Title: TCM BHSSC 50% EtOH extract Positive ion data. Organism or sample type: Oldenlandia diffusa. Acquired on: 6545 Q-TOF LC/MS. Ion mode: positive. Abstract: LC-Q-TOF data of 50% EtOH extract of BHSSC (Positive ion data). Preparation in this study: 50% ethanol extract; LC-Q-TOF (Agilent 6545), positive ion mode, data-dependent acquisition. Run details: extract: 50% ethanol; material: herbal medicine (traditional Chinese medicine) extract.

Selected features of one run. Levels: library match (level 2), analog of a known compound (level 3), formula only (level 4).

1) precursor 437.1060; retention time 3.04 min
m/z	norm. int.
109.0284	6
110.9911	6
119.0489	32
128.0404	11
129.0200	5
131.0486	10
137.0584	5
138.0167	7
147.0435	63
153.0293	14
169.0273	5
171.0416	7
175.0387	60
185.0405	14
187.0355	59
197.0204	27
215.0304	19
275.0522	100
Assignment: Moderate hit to asperuloside, OC1C(O)C(CO)OC(OC2OC=C3C(=O)OC4C=C(COC(C)=O)C2C34)C1O; C18H22O11 as [M+Na]+. The formula is firmer than the structure.
Annotated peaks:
119.0489: C8H7O+
131.0486: C9H7O+
147.0435: C9H7O2+
153.0293: C9H6NaO+
171.0416: C9H8NaO2+
175.0387: C10H7O3+
185.0405: C6H10NaO5+
187.0355: C9H8NaO3+
197.0204: C10H6NaO3+
215.0304: C10H8NaO4+
275.0522: C12H12NaO6+

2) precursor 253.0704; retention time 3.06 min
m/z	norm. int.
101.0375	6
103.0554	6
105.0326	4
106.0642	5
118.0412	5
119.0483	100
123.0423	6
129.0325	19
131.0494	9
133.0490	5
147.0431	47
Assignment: Likely formula C12H12O6 ([M+H]+, ion C12H13O6+). (p = 0.94).
Annotated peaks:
101.0375: C8H5+
105.0326: C7H5O+
119.0483: C8H7O+
129.0325: C9H5O+
131.0494: C9H7O+
133.0490: C5H9O4+
147.0431: C9H7O2+

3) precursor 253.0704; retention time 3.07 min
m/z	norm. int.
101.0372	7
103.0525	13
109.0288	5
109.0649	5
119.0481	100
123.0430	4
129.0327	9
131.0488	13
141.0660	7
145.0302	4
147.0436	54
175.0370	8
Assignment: Likely formula C12H12O6 ([M+H]+, ion C12H13O6+). (p = 0.93).
Annotated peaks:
101.0372: C8H5+
109.0288: C6H5O2+
109.0649: C7H9O+
119.0481: C8H7O+
123.0430: C7H7O2+
129.0327: C9H5O+
131.0488: C9H7O+
147.0436: C9H7O2+

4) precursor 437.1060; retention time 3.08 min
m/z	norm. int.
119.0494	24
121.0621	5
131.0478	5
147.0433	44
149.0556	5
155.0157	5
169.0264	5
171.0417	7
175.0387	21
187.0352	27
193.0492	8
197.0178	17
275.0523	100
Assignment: Level 3: C18H22O11 | [M+Na]+ | asperuloside or isomer | CC(=O)OCC1=CC2OC(=O)C3=COC(OC4OC(CO)C(O)C(O)C4O)C1C32.
Annotated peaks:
119.0494: C8H7O+
121.0621: C6H10NaO+
131.0478: C9H7O+
147.0433: C9H7O2+
149.0556: C7H10NaO2+
171.0417: C9H8NaO2+
175.0387: C10H7O3+
187.0352: C9H8NaO3+
275.0523: C12H12NaO6+

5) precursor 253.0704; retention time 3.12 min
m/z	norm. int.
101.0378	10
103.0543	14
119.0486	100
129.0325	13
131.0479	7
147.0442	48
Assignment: Likely formula C12H12O6 ([M+H]+, ion C12H13O6+). (p = 0.95).
Annotated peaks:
101.0378: C8H5+
103.0543: C8H7+
119.0486: C8H7O+
129.0325: C9H5O+
131.0479: C9H7O+
147.0442: C9H7O2+

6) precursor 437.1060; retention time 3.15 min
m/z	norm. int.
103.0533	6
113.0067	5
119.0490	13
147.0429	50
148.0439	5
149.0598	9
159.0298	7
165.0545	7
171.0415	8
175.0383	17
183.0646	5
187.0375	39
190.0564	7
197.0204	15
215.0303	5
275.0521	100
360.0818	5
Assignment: Tentative: asperuloside (C18H22O11, [M+Na]+), O(C1OC(CO)C(O)C(O)C1O)C1OC=C2C(=O)OC3C=C(COC(C)=O)C1C23, or a close isomer.
Annotated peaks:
119.0490: C8H7O+
147.0429: C9H7O2+
149.0598: C9H9O2+
165.0545: C9H9O3+
171.0415: C9H8NaO2+
175.0383: C10H7O3+
187.0375: C11H7O3+
197.0204: C10H6NaO3+
215.0303: C10H8NaO4+
275.0521: C12H12NaO6+

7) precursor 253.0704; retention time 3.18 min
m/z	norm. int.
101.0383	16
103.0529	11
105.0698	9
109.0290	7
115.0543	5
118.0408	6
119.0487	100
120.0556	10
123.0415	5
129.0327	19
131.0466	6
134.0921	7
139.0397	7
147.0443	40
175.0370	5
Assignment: Likely formula C12H12O6 ([M+H]+, ion C12H13O6+). (p = 0.92).
Annotated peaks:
101.0383: C8H5+
103.0529: C8H7+
105.0698: C8H9+
115.0543: C9H7+
119.0487: C8H7O+
120.0556: C8H8O+•
129.0327: C9H5O+

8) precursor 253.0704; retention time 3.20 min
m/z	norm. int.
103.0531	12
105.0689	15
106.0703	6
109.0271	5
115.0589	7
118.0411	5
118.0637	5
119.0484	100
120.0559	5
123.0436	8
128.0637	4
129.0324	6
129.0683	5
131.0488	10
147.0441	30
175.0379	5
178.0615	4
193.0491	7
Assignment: Likely formula C12H12O6 ([M+H]+, ion C12H13O6+). (p = 0.92).
Annotated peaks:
103.0531: C8H7+
105.0689: C8H9+
109.0271: C6H5O2+
119.0484: C8H7O+
123.0436: C7H7O2+
129.0324: C9H5O+
129.0683: C10H9+
131.0488: C9H7O+
147.0441: C9H7O2+
175.0379: C10H7O3+ loss of C2H6O3
193.0491: C10H9O4+ loss of C2H4O2

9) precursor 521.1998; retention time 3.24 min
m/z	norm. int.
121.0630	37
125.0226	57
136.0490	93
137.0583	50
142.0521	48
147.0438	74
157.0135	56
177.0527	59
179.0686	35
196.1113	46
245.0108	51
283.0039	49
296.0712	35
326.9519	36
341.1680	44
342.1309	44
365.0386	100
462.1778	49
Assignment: Not annotated.

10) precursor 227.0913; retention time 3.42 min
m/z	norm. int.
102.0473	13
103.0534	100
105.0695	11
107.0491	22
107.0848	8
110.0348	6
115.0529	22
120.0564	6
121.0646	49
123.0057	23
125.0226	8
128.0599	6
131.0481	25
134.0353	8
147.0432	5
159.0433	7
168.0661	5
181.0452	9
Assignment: Likely formula C11H14O5 ([M+H]+, ion C11H15O5+). (p = 0.90).
Chance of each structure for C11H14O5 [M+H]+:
Genipin, COC(=O)C1=COC(O)C2C(CO)=CCC12 (0.26)
not listed (0.74)
Annotated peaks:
103.0534: C8H7+
105.0695: C8H9+
107.0491: C7H7O+
107.0848: C8H11+
115.0529: C9H7+
121.0646: C8H9O+
125.0226: C6H5O3+
131.0481: C9H7O+ loss of C2H8O4
147.0432: C9H7O2+ loss of C2H8O3
159.0433: C10H7O2+ loss of CH8O3

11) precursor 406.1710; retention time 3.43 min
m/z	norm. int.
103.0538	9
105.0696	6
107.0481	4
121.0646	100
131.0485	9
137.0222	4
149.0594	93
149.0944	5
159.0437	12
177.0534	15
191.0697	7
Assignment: Likely formula C17H24O10 ([M+NH4]+, ion C17H28NO10+). Likely class: Prenol lipids. (p = 1.00).
Annotated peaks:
103.0538: C8H7+
105.0696: C8H9+
107.0481: C7H7O+
121.0646: C8H9O+
131.0485: C9H7O+
137.0222: C7H5O3+
149.0594: C9H9O2+
149.0944: C10H13O+
159.0437: C10H7O2+
177.0534: C10H9O3+
191.0697: C11H11O3+

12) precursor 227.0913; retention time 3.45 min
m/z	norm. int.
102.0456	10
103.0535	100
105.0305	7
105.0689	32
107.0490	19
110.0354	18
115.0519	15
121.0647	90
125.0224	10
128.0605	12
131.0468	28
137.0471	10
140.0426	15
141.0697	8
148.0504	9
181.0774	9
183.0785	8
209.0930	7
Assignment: Likely formula C11H14O5 ([M+H]+, ion C11H15O5+). (p = 0.90).
Chance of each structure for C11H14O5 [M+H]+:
Genipin, COC(=O)C1=COC(O)C2C(CO)=CCC12 (0.26)
not listed (0.74)
Annotated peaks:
103.0535: C8H7+
105.0689: C8H9+
107.0490: C7H7O+
110.0354: C6H6O2+•
121.0647: C8H9O+
125.0224: C6H5O3+
128.0605: C10H8+•

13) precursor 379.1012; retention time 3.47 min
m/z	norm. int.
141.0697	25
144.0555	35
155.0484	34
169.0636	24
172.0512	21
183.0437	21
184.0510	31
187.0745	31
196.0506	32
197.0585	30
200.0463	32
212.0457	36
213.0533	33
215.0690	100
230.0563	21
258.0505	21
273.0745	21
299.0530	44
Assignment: Likely formula C18H18O9 ([M+H]+, ion C18H19O9+). (p = 0.87).
Annotated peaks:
141.0697: C11H9+
144.0555: C10H8O+•
155.0484: C11H7O+
169.0636: C12H9O+
172.0512: C11H8O2+•
183.0437: C12H7O2+
184.0510: C12H8O2+•
187.0745: C12H11O2+
196.0506: C13H8O2+•
197.0585: C13H9O2+
200.0463: C12H8O3+•
212.0457: C13H8O3+•
213.0533: C13H9O3+
215.0690: C13H11O3+
230.0563: C13H10O4+•
258.0505: C14H10O5+•
273.0745: C15H13O5+
299.0530: C16H11O6+ loss of C2H8O3

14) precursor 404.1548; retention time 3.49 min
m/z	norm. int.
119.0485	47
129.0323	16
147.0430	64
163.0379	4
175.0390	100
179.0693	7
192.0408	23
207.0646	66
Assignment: Likely formula C17H22O10 ([M+NH4]+, ion C17H26NO10+). (p = 0.95).
Chance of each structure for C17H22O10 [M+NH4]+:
Sinapic acid O-glucoside, COc1cc(C=CC(=O)O)cc(OC)c1OC1OC(CO)C(O)C(O)C1O (0.49)
Sinapoylhexoside, COc1cc(C=CC(=O)OC2OC(CO)C(O)C(O)C2O)cc(OC)c1O (0.18)
not listed (0.33)
Annotated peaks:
119.0485: C8H7O+
129.0323: C9H5O+
147.0430: C9H7O2+
163.0379: C9H7O3+
175.0390: C10H7O3+
179.0693: C10H11O3+
192.0408: C10H8O4+•
207.0646: C11H11O4+

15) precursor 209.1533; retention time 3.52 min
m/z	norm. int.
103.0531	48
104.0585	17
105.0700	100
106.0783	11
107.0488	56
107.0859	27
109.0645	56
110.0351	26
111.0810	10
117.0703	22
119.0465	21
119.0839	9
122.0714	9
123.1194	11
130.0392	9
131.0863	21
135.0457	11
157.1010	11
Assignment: Ion formula C13H21O2+; adduct and structure open. (p = 0.98).
Annotated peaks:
103.0531: C8H7+
105.0700: C8H9+
107.0488: C7H7O+
107.0859: C8H11+
109.0645: C7H9O+
110.0351: C6H6O2+•
157.1010: C12H13+ loss of CH8O2

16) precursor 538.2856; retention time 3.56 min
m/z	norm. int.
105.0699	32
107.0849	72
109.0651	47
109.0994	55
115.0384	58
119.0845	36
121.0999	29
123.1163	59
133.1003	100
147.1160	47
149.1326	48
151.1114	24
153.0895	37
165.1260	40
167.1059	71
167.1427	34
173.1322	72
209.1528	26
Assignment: Ion formula C24H44NO12+; adduct and structure open. (p = 0.98).
Annotated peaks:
105.0699: C8H9+
107.0849: C8H11+
109.0651: C7H9O+
115.0384: C5H7O3+
119.0845: C9H11+
123.1163: C9H15+
147.1160: C11H15+
149.1326: C11H17+
151.1114: C10H15O+
153.0895: C9H13O2+
165.1260: C11H17O+
167.1059: C10H15O2+
167.1427: C11H19O+
173.1322: C13H17+
209.1528: C13H21O2+

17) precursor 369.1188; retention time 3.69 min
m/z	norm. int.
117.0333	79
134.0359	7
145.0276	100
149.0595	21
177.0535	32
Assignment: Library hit: Methyl chlorogenate; C17H20O9; [M+H]+; COC(=O)C1(O)CC(O)C(O)C(OC(=O)C=Cc2ccc(O)c(O)c2)C1.
Annotated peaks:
117.0333: C8H5O+
145.0276: C9H5O2+
149.0595: C9H9O2+
177.0535: C10H9O3+

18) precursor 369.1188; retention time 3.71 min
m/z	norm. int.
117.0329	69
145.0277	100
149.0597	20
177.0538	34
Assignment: [M+H]+ of Methyl chlorogenate (C17H20O9); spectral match. C1C(O)C(O)C(OC(=O)C=Cc2ccc(O)c(O)c2)CC1(O)C(=O)OC The isomer 4-Feruloylquinic acid (COc1cc(C=CC(=O)OC2C(O)CC(O)(C(=O)O)CC2O)ccc1O) fits about as well.
Annotated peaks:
117.0329: C8H5O+
145.0277: C9H5O2+
149.0597: C9H9O2+
177.0538: C10H9O3+

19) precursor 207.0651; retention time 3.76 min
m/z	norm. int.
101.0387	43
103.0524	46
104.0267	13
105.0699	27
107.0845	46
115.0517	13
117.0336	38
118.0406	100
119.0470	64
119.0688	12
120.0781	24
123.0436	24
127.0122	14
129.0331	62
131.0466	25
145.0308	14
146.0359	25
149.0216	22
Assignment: Ion formula C11H11O4+; adduct and structure open. This ion alone may not settle the call. (p = 0.94).
Annotated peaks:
101.0387: C8H5+
105.0699: C8H9+
107.0845: C8H11+ loss of C3O4
117.0336: C8H5O+ loss of C3H6O3
118.0406: C8H6O+•
123.0436: C7H7O2+ loss of C4H4O2
129.0331: C9H5O+ loss of C2H6O3
146.0359: C9H6O2+•

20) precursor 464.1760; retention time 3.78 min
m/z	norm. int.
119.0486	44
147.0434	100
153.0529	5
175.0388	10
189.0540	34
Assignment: Likely formula C19H26O12 ([M+NH4]+, ion C19H30NO12+). Likely class: Prenol lipids. (p = 0.94).
Chance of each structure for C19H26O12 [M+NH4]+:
Daphylloside, COC(=O)C1=COC(OC2OC(CO)C(O)C(O)C2O)C2C(COC(C)=O)=CC(O)C12 (0.33)
not listed (0.67)
Annotated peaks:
119.0486: C8H7O+
147.0434: C9H7O2+
153.0529: C8H9O3+
175.0388: C10H7O3+
189.0540: C11H9O3+

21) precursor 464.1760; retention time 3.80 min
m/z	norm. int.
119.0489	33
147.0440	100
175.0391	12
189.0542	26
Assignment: Likely formula C19H26O12 ([M+NH4]+, ion C19H30NO12+). (p = 0.92).
Chance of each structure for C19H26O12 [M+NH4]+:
Daphylloside, COC(=O)C1=COC(OC2OC(CO)C(O)C(O)C2O)C2C(COC(C)=O)=CC(O)C12 (0.33)
not listed (0.67)
Annotated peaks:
119.0489: C8H7O+
147.0440: C9H7O2+
189.0542: C11H9O3+

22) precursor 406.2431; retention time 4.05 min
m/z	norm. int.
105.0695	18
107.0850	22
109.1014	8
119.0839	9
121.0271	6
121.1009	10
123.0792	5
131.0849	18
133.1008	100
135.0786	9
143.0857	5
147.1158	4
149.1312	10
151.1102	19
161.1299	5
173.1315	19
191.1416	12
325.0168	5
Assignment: Likely formula C19H32O8 ([M+NH4]+, ion C19H36NO8+). Likely class: Prenol lipids. (p = 0.92).
Annotated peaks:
105.0695: C8H9+
107.0850: C8H11+
109.1014: C8H13+
121.0271: C7H5O2+
123.0792: C8H11O+
131.0849: C10H11+
143.0857: C11H11+
147.1158: C11H15+
149.1312: C11H17+
151.1102: C10H15O+
173.1315: C13H17+
191.1416: C13H19O+

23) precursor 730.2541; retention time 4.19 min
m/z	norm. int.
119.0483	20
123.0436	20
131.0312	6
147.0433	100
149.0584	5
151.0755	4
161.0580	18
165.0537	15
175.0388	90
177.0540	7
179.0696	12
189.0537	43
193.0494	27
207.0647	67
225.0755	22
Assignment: Likely formula C32H40O18 ([M+NH4]+, ion C32H44NO18+). Likely class: Prenol lipids. (p = 0.93).
Annotated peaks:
119.0483: C8H7O+
123.0436: C7H7O2+
147.0433: C9H7O2+
149.0584: C9H9O2+
151.0755: C9H11O2+
161.0580: C10H9O2+
165.0537: C9H9O3+
175.0388: C10H7O3+
177.0540: C10H9O3+
179.0696: C10H11O3+
189.0537: C11H9O3+
193.0494: C10H9O4+
207.0647: C11H11O4+
225.0755: C11H13O5+

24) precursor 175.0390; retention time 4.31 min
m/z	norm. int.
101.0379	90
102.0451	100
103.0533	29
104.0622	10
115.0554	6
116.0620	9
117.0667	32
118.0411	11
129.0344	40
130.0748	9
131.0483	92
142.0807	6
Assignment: Ion formula C10H7O3+; adduct and structure open. (p = 0.98).
Annotated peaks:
101.0379: C8H5+ loss of C2H2O3
102.0451: C8H6+•
103.0533: C8H7+ loss of C2O3
118.0411: C8H6O+•
131.0483: C9H7O+ loss of CO2

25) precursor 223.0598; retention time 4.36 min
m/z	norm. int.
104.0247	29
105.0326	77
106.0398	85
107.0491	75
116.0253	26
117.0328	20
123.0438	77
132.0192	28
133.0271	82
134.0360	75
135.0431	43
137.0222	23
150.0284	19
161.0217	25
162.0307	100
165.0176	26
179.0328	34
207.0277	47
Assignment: C11H10O5, seen as [M+H]+. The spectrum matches Isofraxidin, COc1cc2ccc(=O)oc2c(OC)c1O (MSI level 2).
Annotated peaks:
104.0247: C7H4O+•
105.0326: C7H5O+
107.0491: C7H7O+
123.0438: C7H7O2+
133.0271: C8H5O2+ loss of C3H6O3
134.0360: C8H6O2+•
135.0431: C8H7O2+ loss of C3H4O3
137.0222: C7H5O3+ loss of C4H6O2
161.0217: C9H5O3+ loss of C2H6O2
162.0307: C9H6O3+•
165.0176: C8H5O4+ loss of C3H6O
179.0328: C9H7O4+ loss of C2H4O
207.0277: C10H7O5+ loss of CH4

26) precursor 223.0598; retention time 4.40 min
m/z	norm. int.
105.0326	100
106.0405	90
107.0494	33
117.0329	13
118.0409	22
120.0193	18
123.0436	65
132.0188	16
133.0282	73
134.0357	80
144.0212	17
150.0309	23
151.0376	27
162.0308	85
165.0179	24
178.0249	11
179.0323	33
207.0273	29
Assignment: Level 3: C11H10O5 | [M+H]+ | Isofraxidin or isomer | COc1cc2ccc(=O)oc2c(OC)c1O The isomer Fraxidin (COc1cc2ccc(=O)oc2c(O)c1OC) fits about as well.
Annotated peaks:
105.0326: C7H5O+
106.0405: C7H6O+•
107.0494: C7H7O+
118.0409: C8H6O+•
120.0193: C7H4O2+•
123.0436: C7H7O2+
133.0282: C8H5O2+ loss of C3H6O3
134.0357: C8H6O2+•
150.0309: C8H6O3+•
162.0308: C9H6O3+•
165.0179: C8H5O4+ loss of C3H6O
178.0249: C9H6O4+•
179.0323: C9H7O4+ loss of C2H4O
207.0273: C10H7O5+ loss of CH4

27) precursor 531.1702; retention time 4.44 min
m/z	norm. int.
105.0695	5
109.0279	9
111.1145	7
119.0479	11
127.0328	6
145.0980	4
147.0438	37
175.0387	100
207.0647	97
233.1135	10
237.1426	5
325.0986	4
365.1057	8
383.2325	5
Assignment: Ion formula C23H31O14+; adduct and structure open. (p = 1.00).
Annotated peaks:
105.0695: C8H9+
109.0279: C6H5O2+
119.0479: C8H7O+
147.0438: C9H7O2+
175.0387: C10H7O3+
207.0647: C11H11O4+
365.1057: C14H21O11+

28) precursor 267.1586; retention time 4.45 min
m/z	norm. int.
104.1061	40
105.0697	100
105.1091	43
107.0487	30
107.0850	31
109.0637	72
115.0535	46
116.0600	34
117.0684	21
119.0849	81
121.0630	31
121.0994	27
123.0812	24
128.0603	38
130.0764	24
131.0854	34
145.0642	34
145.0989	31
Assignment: Ion formula C15H23O4+; adduct and structure open. (p = 1.00).
Annotated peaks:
105.0697: C8H9+
107.0487: C7H7O+
107.0850: C8H11+
109.0637: C7H9O+
115.0535: C9H7+
117.0684: C9H9+
119.0849: C9H11+
130.0764: C10H10+•
131.0854: C10H11+
145.0642: C10H9O+

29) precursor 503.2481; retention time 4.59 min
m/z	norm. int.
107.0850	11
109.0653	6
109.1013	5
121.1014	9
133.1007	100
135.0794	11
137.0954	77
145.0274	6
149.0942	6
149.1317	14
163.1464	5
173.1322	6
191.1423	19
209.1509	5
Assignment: Ion formula C24H39O11+; adduct and structure open. (p = 1.00).
Annotated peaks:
107.0850: C8H11+
109.1013: C8H13+
135.0794: C9H11O+
137.0954: C9H13O+
145.0274: C9H5O2+
149.1317: C11H17+
163.1464: C12H19+
173.1322: C13H17+
191.1423: C13H19O+
